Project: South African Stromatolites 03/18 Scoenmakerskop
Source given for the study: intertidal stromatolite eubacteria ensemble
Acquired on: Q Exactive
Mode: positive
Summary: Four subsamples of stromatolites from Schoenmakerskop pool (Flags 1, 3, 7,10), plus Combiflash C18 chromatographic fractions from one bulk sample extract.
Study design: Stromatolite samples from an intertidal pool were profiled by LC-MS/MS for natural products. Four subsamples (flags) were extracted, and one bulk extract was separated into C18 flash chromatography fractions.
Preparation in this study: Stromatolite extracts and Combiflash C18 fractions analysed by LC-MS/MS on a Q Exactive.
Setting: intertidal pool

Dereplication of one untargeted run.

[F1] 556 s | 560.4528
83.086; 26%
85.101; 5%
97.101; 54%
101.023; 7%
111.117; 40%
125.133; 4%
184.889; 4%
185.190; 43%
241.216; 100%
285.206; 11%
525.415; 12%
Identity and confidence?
Ion formula probably C31H62NO7+.
Peaks:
  83.086 C6H11+
  85.101 C6H13+
  97.101 C7H13+
  101.023 C4H5O3+
  111.117 C8H15+
  125.133 C9H17+
  185.190 C12H25O+
  241.216 C15H29O2+
  285.206 C16H29O4+
  525.415 C31H57O6+ loss of H2O + NH3

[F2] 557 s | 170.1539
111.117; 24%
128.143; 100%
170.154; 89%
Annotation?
Likely formula C10H19NO ([M+H]+, ion C10H20NO+).
Possible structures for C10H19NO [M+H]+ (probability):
  N-oct-7-enylacetamide, C=CCCCCCCNC(C)=O 0.30
  other 0.70
Peaks:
  111.117 C8H15+ loss of C2H5NO
  128.143 C8H18N+ loss of C2H2O
  170.154 precursor

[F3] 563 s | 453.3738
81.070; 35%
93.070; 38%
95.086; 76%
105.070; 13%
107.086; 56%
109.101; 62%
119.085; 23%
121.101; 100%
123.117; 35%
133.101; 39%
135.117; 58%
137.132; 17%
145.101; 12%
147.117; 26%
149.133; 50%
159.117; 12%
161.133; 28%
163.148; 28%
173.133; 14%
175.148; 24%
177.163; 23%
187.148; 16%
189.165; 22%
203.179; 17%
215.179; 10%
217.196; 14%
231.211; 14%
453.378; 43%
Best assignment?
Composition C31H49O2+; not identified further. Likely class: Prenol lipids.
Peaks:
  81.070 C6H9+
  93.070 C7H9+
  95.086 C7H11+
  105.070 C8H9+
  107.086 C8H11+
  109.101 C8H13+
  119.085 C9H11+
  121.101 C9H13+
  123.117 C9H15+
  133.101 C10H13+
  135.117 C10H15+
  137.132 C10H17+
  145.101 C11H13+
  147.117 C11H15+
  149.133 C11H17+
  159.117 C12H15+
  161.133 C12H17+
  163.148 C12H19+
  173.133 C13H17+
  175.148 C13H19+
  177.163 C13H21+
  187.148 C14H19+
  189.165 C14H21+
  203.179 C15H23+
  215.179 C16H23+
  217.196 C16H25+
  231.211 C17H27+
  453.378 precursor
